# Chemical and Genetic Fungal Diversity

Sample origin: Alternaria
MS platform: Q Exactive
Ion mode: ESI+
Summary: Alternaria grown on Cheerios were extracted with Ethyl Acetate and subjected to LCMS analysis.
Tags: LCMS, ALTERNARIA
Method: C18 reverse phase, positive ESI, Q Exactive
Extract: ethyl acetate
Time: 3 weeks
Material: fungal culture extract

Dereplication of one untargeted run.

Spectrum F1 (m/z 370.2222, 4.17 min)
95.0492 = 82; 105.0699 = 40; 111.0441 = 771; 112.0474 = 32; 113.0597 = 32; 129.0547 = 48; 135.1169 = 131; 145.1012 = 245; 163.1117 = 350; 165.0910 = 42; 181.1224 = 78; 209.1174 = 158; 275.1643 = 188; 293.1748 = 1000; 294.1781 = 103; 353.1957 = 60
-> The ion is C19H32NO6+. (p = 1.00).
Peak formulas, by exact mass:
  95.0492 = C6H7O+
  105.0699 = C8H9+
  111.0441 = C6H7O2+
  129.0547 = C6H9O3+
  135.1169 = C10H15+
  145.1012 = C11H13+
  163.1117 = C11H15O+
  165.0910 = C10H13O2+
  181.1224 = C11H17O2+
  209.1174 = C12H17O3+
  275.1643 = C17H23O3+
  293.1748 = C17H25O4+
  353.1957 = C19H29O6+

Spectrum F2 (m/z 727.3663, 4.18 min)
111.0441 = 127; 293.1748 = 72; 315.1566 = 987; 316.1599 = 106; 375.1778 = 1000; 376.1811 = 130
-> The ion is C38H56NaO12+. (p = 0.97).
Peak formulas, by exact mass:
  111.0441 = C6H7O2+
  293.1748 = C17H25O4+
  315.1566 = C17H24NaO4+
  375.1778 = C19H28NaO6+

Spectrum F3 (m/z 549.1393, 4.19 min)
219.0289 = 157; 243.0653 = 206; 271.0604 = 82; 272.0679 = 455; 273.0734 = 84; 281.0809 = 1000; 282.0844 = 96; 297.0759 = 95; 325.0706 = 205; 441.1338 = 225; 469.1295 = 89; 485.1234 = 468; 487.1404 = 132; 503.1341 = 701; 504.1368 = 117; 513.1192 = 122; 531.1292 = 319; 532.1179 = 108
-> Ion C29H25O11+, likely [M+H]+ of C29H24O11; structure open. (p = 0.99).
Peak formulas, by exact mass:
  219.0289 = C11H7O5+
  243.0653 = C14H11O4+
  271.0604 = C15H11O5+
  272.0679 = C15H12O5+•
  281.0809 = C17H13O4+
  297.0759 = C17H13O5+
  325.0706 = C18H13O6+
  441.1338 = C27H21O6+
  469.1295 = C28H21O7+
  485.1234 = C28H21O8+
  487.1404 = C28H23O8+
  503.1341 = C28H23O9+
  513.1192 = C29H21O9+
  531.1292 = C29H23O10+

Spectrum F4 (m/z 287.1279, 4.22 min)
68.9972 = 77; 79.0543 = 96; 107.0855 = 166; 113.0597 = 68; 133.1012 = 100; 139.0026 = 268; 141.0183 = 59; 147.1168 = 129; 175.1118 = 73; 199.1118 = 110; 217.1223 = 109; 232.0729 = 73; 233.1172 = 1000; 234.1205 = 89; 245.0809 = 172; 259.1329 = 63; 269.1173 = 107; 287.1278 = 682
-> The ion is C17H19O4+. (p = 0.99).
Peak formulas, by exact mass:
  68.9972 = C3HO2+
  79.0543 = C6H7+
  107.0855 = C8H11+
  113.0597 = C6H9O2+
  133.1012 = C10H13+
  141.0183 = C6H5O4+
  147.1168 = C11H15+
  175.1118 = C12H15O+
  199.1118 = C14H15O+
  217.1223 = C14H17O2+
  233.1172 = C14H17O3+
  245.0809 = C14H13O4+
  259.1329 = C16H19O3+
  269.1173 = C17H17O3+
  287.1278 = C17H19O4+ (precursor)

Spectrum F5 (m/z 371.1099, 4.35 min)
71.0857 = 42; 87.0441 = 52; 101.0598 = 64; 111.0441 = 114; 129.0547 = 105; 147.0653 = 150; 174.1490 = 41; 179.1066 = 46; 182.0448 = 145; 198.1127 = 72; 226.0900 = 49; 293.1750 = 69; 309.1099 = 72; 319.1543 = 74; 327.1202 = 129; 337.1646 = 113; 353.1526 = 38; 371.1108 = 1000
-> Ion C18H20NaO7+, likely [M+Na]+ of C18H20O7; structure open. (p = 0.98).
Peak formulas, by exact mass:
  71.0857 = C5H11+
  87.0441 = C4H7O2+
  101.0598 = C5H9O2+
  111.0441 = C6H7O2+
  129.0547 = C6H9O3+
  147.0653 = C6H11O4+
  179.1066 = C11H15O2+
  309.1099 = C17H18NaO4+
  327.1202 = C17H20NaO5+
  371.1108 = C18H20NaO7+ (precursor)

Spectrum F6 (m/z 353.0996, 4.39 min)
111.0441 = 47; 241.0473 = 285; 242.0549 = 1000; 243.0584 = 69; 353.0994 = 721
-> Ion C18H18NaO6+, likely [M+Na]+ of C18H18O6; structure open. (p = 0.96).
Peak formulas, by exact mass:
  111.0441 = C6H7O2+
  241.0473 = C12H10NaO4+
  242.0549 = C12H11NaO4+•
  353.0994 = C18H18NaO6+ (precursor)

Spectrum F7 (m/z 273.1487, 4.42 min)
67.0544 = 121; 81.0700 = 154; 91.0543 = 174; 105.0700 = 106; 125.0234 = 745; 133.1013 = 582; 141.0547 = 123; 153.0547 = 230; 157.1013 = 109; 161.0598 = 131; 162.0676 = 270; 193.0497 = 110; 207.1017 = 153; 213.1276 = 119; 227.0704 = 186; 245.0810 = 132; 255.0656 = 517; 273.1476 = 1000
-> The ion is C17H21O3+. (p = 0.99).
Peak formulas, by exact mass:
  67.0544 = C5H7+
  81.0700 = C6H9+
  91.0543 = C7H7+
  105.0700 = C8H9+
  125.0234 = C6H5O3+
  133.1013 = C10H13+
  141.0547 = C7H9O3+
  153.0547 = C8H9O3+
  157.1013 = C12H13+
  161.0598 = C10H9O2+
  162.0676 = C10H10O2+•
  207.1017 = C12H15O3+
  213.1276 = C15H17O+
  273.1476 = C17H21O3+ (precursor)

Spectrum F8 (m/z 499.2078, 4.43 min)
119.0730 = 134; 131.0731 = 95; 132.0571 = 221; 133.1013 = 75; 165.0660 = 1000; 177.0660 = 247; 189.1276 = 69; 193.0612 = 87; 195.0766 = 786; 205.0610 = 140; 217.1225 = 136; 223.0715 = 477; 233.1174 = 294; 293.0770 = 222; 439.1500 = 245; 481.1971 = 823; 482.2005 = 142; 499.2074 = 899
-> The ion is C26H31N2O8+. (p = 0.93).
Peak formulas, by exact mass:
  119.0730 = C8H9N+•
  132.0571 = C9H8O+•
  133.1013 = C10H13+
  165.0660 = C8H9N2O2+
  177.0660 = C9H9N2O2+
  189.1276 = C13H17O+
  193.0612 = C9H9N2O3+
  195.0766 = C9H11N2O3+
  205.0610 = C10H9N2O3+
  217.1225 = C14H17O2+
  223.0715 = C10H11N2O4+
  233.1174 = C14H17O3+
  293.0770 = C13H13N2O6+
  439.1500 = C23H23N2O7+
  481.1971 = C26H29N2O7+
  499.2074 = C26H31N2O8+ (precursor)
